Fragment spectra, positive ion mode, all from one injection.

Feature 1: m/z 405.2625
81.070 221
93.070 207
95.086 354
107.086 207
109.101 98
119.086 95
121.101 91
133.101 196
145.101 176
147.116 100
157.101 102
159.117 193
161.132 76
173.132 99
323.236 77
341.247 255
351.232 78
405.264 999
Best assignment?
Ion C24H37O5+, likely [M+H]+ of C24H36O5; structure open. Likely class: Steroids and steroid derivatives. Estimated probability 0.80. Observed at 4.8 min.
Assigned peaks: 81.070 C6H9+ | 93.070 C7H9+ | 95.086 C7H11+ | 107.086 C8H11+ | 109.101 C8H13+ | 119.086 C9H11+ | 121.101 C9H13+ | 133.101 C10H13+ | 145.101 C11H13+ | 147.116 C11H15+ | 157.101 C12H13+ | 159.117 C12H15+ | 161.132 C12H17+ | 173.132 C13H17+ | 323.236 C23H31O+ (loss of CH6O4) | 341.247 C23H33O2+ (loss of CH2O2 + H2O) | 351.232 C24H31O2+ (loss of 3 H2O) | 405.264 precursor
Candidates for C24H36O5 [M+H]+, with the chance of each: 3alpha,11-Dihydroxy-12-oxo-5beta-chol-9(11)-en-24-oic Acid, CC(CCC(=O)O)C1CCC2C3CCC4CC(O)CCC4(C)C3=C(O)C(=O)C12C, p=11% | 6,7-diketolithocholic acid, CC(CCC(=O)O)C1CCC2C3C(=O)C(=O)C4CC(O)CCC4(C)C3CCC12C, p=5% | other, p=84%

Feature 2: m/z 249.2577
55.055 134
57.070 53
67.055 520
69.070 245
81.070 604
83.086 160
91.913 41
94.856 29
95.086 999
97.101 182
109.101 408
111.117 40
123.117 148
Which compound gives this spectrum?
Ion formula C18H33+; adduct and structure open. Estimated probability 1.00. Observed at 7.3 min.
Assigned peaks: 55.055 C4H7+ (loss of C14H26) | 57.070 C4H9+ (loss of C14H24) | 67.055 C5H7+ (loss of C13H26) | 69.070 C5H9+ (loss of C13H24) | 81.070 C6H9+ (loss of C12H24) | 83.086 C6H11+ (loss of C12H22) | 95.086 C7H11+ (loss of C11H22) | 97.101 C7H13+ (loss of C11H20) | 109.101 C8H13+ (loss of C10H20) | 111.117 C8H15+ (loss of C10H18) | 123.117 C9H15+ (loss of C9H18)

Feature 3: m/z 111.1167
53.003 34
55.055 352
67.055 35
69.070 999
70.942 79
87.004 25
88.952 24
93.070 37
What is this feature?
Ion formula C8H15+; adduct and structure open. Estimated probability 1.00. Observed at 6.5 min.
Assigned peaks: 55.055 C4H7+ (loss of C4H8) | 69.070 C5H9+ (loss of C3H6)

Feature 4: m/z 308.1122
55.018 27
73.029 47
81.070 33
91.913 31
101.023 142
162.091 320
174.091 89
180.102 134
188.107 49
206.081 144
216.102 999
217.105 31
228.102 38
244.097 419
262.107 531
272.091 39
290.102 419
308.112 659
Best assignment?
Ion C15H18NO6+, likely [M+H]+ of C15H17NO6; structure open. Estimated probability 0.86. Observed at 3.6 min.
Assigned peaks: 73.029 C3H5O2+ | 101.023 C4H5O3+ | 162.091 C10H12NO+ (loss of C5H6O5) | 174.091 C11H12NO+ (loss of C4H6O5) | 180.102 C10H14NO2+ (loss of C5H4O4) | 188.107 C12H14NO+ (loss of C3H4O5) | 206.081 C11H12NO3+ (loss of C4H6O3) | 216.102 C13H14NO2+ (loss of C2H4O4) | 244.097 C14H14NO3+ (loss of CH2O2 + H2O) | 262.107 C14H16NO4+ (loss of CH2O2) | 290.102 C15H16NO5+ (loss of H2O) | 308.112 precursor

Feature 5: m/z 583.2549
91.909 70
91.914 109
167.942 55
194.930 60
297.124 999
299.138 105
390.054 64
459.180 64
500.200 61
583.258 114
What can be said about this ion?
Ion formula C33H35N4O6+; adduct and structure open. Estimated probability 0.95. Observed at 5.0 min.
Assigned peaks: 297.124 C17H17N2O3+ | 459.180 C28H27O6+ (loss of C5H8N4) | 583.258 precursor
Candidates for C33H34N4O6 [M+H]+, with the chance of each: C=CC1=C(C)C(=O)NC1=Cc1[nH]c(Cc2[nH]c3c(c2CCC(=O)O)C(C)C2=C(C=C)C(=O)NC2=C3)c(CCC(=O)O)c1C, p=11% | COc1cn2c(c(Cc3c4n(cc(OC)c3=O)-c3c(ccnc3CC(C)C)C4O)c1=O)C(=O)c1ccnc(CC(C)C)c1-2 (in silico), p=3% | other, p=86%

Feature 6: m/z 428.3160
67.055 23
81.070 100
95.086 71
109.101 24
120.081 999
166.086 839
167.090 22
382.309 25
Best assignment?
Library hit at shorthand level: FA 18:2 amide of phenylalanine | C27H41NO3 | [M+H]+. Class: N-acyl amide. Observed at 7.9 min.
Assigned peaks: 67.055 C5H7+ | 81.070 C6H9+ | 95.086 C7H11+ | 109.101 C8H13+ | 120.081 C8H10N+ | 166.086 C9H12NO2+

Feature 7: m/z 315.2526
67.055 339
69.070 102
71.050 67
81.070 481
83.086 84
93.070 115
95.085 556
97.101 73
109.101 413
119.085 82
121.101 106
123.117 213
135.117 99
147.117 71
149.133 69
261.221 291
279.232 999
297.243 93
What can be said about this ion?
Ion formula C18H35O4+; adduct and structure open. Estimated probability 1.00. Observed at 7.2 min.
Assigned peaks: 67.055 C5H7+ | 69.070 C5H9+ | 71.050 C4H7O+ | 81.070 C6H9+ | 83.086 C6H11+ | 93.070 C7H9+ | 95.085 C7H11+ | 97.101 C7H13+ | 109.101 C8H13+ | 119.085 C9H11+ (loss of C9H24O4) | 121.101 C9H13+ (loss of C9H22O4) | 123.117 C9H15+ (loss of C9H20O4) | 135.117 C10H15+ (loss of C8H20O4) | 147.117 C11H15+ (loss of C7H20O4) | 149.133 C11H17+ (loss of C7H18O4) | 261.221 C18H29O+ (loss of 3 H2O) | 279.232 C18H31O2+ (loss of 2 H2O) | 297.243 C18H33O3+ (loss of H2O)

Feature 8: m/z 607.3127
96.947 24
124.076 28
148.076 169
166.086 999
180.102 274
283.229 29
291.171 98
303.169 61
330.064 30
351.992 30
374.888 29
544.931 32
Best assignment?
Ion C33H43N4O7+, likely [M+H]+ of C33H42N4O7; structure open. Estimated probability 0.94. Observed at 4.4 min.
Assigned peaks: 148.076 C9H10NO+ | 166.086 C9H12NO2+ | 180.102 C10H14NO2+ | 291.171 C16H23N2O3+ | 303.169 C17H23N2O3+

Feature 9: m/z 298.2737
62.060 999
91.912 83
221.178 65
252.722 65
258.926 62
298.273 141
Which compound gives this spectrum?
Lipid: NAE 16:1 (C18H35NO2, [M+H]+). Observed at 6.7 min.
Assigned peaks: 62.060 C2H8NO+ | 298.273 precursor

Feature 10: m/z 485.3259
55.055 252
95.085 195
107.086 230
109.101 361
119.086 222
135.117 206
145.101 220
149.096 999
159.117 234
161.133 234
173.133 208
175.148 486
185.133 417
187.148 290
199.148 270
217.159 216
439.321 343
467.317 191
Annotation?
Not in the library, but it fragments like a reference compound (C=C(C)C1CCC2(C(=O)O)CCC3(C)C(CCC4C5(C)CCC(=O)C(C)(C)C5C(O)CC43C)C12) offset by +13.9793 = +O -H2. Formula C30H44O5, [M+H]+. The formula is firmer than the structure. Observed at 5.6 min.
Assigned peaks: 95.085 C7H11+ | 107.086 C8H11+ | 109.101 C8H13+ | 119.086 C9H11+ | 135.117 C10H15+ | 145.101 C11H13+ | 149.096 C10H13O+ | 159.117 C12H15+ | 161.133 C12H17+ | 173.133 C13H17+ | 175.148 C13H19+ | 185.133 C14H17+ | 187.148 C14H19+ | 199.148 C15H19+ | 217.159 C15H21O+ | 467.317 C30H43O4+ (loss of H2O)

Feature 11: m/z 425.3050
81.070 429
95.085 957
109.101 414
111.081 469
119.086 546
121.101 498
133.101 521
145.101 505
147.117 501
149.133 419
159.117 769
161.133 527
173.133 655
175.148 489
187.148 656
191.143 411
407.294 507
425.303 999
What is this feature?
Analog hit: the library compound | COC(=O)C1(C)CCC2(C)CCC3(C)C(=C2C1)CC(=O)C1C2(C)CCC(=O)C(C)(C)C2CCC13C | [M+H]+ | delta -58.0419 | -C3H6O. Formula C28H40O3, [M+H]+. The scaffold is a hypothesis. Observed at 4.9 min.
Assigned peaks: 81.070 C6H9+ | 95.085 C7H11+ | 109.101 C8H13+ | 119.086 C9H11+ | 121.101 C9H13+ | 133.101 C10H13+ | 145.101 C11H13+ | 147.117 C11H15+ | 149.133 C11H17+ | 159.117 C12H15+ | 161.133 C12H17+ | 173.133 C13H17+ | 175.148 C13H19+ | 187.148 C14H19+ | 407.294 C28H39O2+ (loss of H2O) | 425.303 precursor

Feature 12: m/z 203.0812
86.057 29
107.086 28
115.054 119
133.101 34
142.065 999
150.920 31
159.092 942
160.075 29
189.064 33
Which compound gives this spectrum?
Ion formula C11H11N2O2+; adduct and structure open. Estimated probability 0.99. Observed at 4.0 min.
Assigned peaks: 115.054 C9H7+ (loss of C2H4N2O2) | 142.065 C10H8N+ (loss of CH3NO2) | 159.092 C10H11N2+ (loss of CO2)

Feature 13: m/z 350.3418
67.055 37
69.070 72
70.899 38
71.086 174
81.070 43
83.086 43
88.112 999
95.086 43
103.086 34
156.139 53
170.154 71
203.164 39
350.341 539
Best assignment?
Tentative: *NCCCCC with * = one 18:2 acyl chain (C23H43NO, [M+H]+). Observed at 8.5 min.
Assigned peaks: 67.055 C5H7+ | 69.070 C5H9+ | 71.086 C5H11+ | 81.070 C6H9+ | 83.086 C6H11+ | 88.112 C5H14N+ | 95.086 C7H11+ | 156.139 C9H18NO+ (loss of C14H26) | 170.154 C10H20NO+ (loss of C13H24) | 350.341 precursor

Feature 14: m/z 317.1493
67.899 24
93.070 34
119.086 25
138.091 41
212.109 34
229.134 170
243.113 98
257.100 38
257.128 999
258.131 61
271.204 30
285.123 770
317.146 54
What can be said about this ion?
Ion C17H21N2O4+, likely [M+H]+ of C17H20N2O4; structure open. Estimated probability 0.82. Observed at 4.1 min.
Assigned peaks: 138.091 C8H12NO+ (loss of C9H9NO3) | 229.134 C14H17N2O+ (loss of C3H4O3) | 243.113 C14H15N2O2+ (loss of C3H6O2) | 257.128 C15H17N2O2+ (loss of C2H4O2) | 285.123 C16H17N2O3+ (loss of CH4O) | 317.146 precursor

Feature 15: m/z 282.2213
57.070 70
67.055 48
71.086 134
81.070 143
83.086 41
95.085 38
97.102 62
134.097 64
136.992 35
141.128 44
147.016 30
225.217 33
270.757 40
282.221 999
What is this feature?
Ion formula C20H28N+; adduct and structure open. Estimated probability 0.99. Observed at 8.2 min.
Assigned peaks: 57.070 C4H9+ | 67.055 C5H7+ | 71.086 C5H11+ | 81.070 C6H9+ | 83.086 C6H11+ (loss of C14H17N) | 95.085 C7H11+ (loss of C13H17N) | 97.102 C7H13+ (loss of C13H15N) | 134.097 C9H12N+ (loss of C11H16) | 282.221 precursor

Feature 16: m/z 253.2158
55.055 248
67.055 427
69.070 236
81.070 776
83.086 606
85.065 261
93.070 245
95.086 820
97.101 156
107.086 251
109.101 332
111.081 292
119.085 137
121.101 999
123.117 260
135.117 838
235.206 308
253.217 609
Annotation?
Ion formula C16H29O2+; adduct and structure open. Estimated probability 1.00. Observed at 4.5 min.
Assigned peaks: 55.055 C4H7+ (loss of C12H22O2) | 67.055 C5H7+ (loss of C11H22O2) | 69.070 C5H9+ (loss of C11H20O2) | 81.070 C6H9+ (loss of C10H20O2) | 83.086 C6H11+ (loss of C10H18O2) | 85.065 C5H9O+ (loss of C11H20O) | 93.070 C7H9+ (loss of C9H20O2) | 95.086 C7H11+ (loss of C9H18O2) | 97.101 C7H13+ (loss of C9H16O2) | 107.086 C8H11+ (loss of C8H18O2) | 109.101 C8H13+ (loss of C8H16O2) | 111.081 C7H11O+ (loss of C9H18O) | 119.085 C9H11+ (loss of C7H18O2) | 121.101 C9H13+ (loss of C7H16O2) | 123.117 C9H15+ (loss of C7H14O2) | 135.117 C10H15+ (loss of C6H14O2) | 235.206 C16H27O+ (loss of H2O) | 253.217 precursor

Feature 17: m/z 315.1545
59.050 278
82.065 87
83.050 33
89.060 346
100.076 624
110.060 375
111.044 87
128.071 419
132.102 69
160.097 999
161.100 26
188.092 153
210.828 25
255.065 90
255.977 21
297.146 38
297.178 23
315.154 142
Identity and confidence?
C14H23N2O6+ fits the precursor and fragments; [M+H]+ of C14H22N2O6. Structure not assigned. Observed at 3.2 min.
Assigned peaks: 59.050 C3H7O+ | 82.065 C5H8N+ | 89.060 C4H9O2+ | 100.076 C5H10NO+ | 110.060 C6H8NO+ | 111.044 C6H7O2+ | 128.071 C6H10NO2+ (loss of C8H13NO4) | 132.102 C6H14NO2+ (loss of C8H9NO4) | 160.097 C7H14NO3+ (loss of C7H9NO3) | 188.092 C8H14NO4+ (loss of C6H9NO2) | 315.154 precursor

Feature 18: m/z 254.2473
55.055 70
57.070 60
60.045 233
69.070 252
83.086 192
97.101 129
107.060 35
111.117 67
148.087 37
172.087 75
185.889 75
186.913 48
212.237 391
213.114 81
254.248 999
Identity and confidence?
Ion formula C16H32NO+; adduct and structure open. Estimated probability 1.00. Observed at 11.8 min.
Assigned peaks: 55.055 C4H7+ (loss of C12H25NO) | 57.070 C4H9+ (loss of C12H23NO) | 60.045 C2H6NO+ (loss of C14H26) | 69.070 C5H9+ (loss of C11H23NO) | 83.086 C6H11+ (loss of C10H21NO) | 97.101 C7H13+ (loss of C9H19NO) | 111.117 C8H15+ (loss of C8H17NO) | 212.237 C14H30N+ (loss of C2H2O) | 254.248 precursor
Candidates, with the chance of each: N-[(Z)-tetradec-9-enyl]acetamide, CCCCC=CCCCCCCCCNC(C)=O as [M+H]+, p=18% | N-(3-hydroxytetradecan-2-yl)acetamide, CCCCCCCCCCCC(O)C(C)NC(C)=O as [M+H-H2O]+, p=11% | other, p=71%

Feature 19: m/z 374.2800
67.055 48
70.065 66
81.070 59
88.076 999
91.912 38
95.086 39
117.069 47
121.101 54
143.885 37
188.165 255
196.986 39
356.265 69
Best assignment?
Ion formula C22H36N3O2+; adduct and structure open. Estimated probability 0.96. Observed at 4.0 min.
Assigned peaks: 67.055 C5H7+ | 70.065 C4H8N+ | 81.070 C6H9+ | 88.076 C4H10NO+ | 121.101 C9H13+ | 188.165 C10H22NO2+ (loss of C12H14N2)

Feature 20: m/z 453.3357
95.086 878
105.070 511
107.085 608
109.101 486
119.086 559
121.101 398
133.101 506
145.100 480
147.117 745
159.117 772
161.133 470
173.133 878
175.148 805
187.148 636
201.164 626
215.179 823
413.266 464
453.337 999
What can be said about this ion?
Ion formula C30H45O3+; adduct and structure open. Likely class: Prenol lipids. Estimated probability 1.00. Observed at 5.5 min.
Assigned peaks: 95.086 C7H11+ | 105.070 C8H9+ | 107.085 C8H11+ | 109.101 C8H13+ | 119.086 C9H11+ | 121.101 C9H13+ | 133.101 C10H13+ | 145.100 C11H13+ | 147.117 C11H15+ | 159.117 C12H15+ | 161.133 C12H17+ | 173.133 C13H17+ | 175.148 C13H19+ | 187.148 C14H19+ | 201.164 C15H21+ | 215.179 C16H23+ | 453.337 precursor

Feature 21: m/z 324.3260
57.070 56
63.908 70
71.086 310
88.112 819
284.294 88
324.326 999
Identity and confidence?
Ion formula C21H42NO+; adduct and structure open. Estimated probability 1.00. Observed at 8.4 min.
Assigned peaks: 57.070 C4H9+ | 71.086 C5H11+ | 88.112 C5H14N+ | 284.294 C18H38NO+ (loss of C3H4) | 324.326 precursor

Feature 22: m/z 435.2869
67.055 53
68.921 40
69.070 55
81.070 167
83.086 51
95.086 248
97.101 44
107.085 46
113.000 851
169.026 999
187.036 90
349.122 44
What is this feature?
Ion C22H44O6P+, likely [M+H]+ of C22H43O6P; structure open. Estimated probability 0.97. Observed at 7.7 min.
Assigned peaks: 67.055 C5H7+ | 69.070 C5H9+ | 81.070 C6H9+ | 83.086 C6H11+ | 95.086 C7H11+ | 97.101 C7H13+ | 107.085 C8H11+ | 113.000 CH6O4P+ | 169.026 C4H10O5P+ | 187.036 C4H12O6P+
Candidates for C22H43O6P [M+H]+, with the chance of each: CCCCCCCCC=CCCCCCCC=COCC(O)COP(=O)(O)OC (in silico), p=15% | other, p=85%

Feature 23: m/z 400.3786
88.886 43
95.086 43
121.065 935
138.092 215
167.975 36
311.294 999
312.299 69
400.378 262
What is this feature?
Tentative composition C24H50NO3+. Estimated probability 0.86. Observed at 7.6 min.
Assigned peaks: 95.086 C7H11+ | 121.065 C8H9O+ | 138.092 C8H12NO+ | 311.294 C20H39O2+ (loss of C4H11NO) | 400.378 precursor

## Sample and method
Organism: Mus musculus
Acquired on: Q Exactive
Time: day 62
Latitude and longitude as deposited: 40.10 N, 107.25 W
Social defeat: SHC
Method: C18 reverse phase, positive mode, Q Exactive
Material: feces
Strain: C57BL/6N
Setting: chronic disruption of rhythms
Treatment: vehicle (borate-buffered saline)
Data set: ONR Primary - Stool
Tags: GNPS, stool, sleep, metabolomics
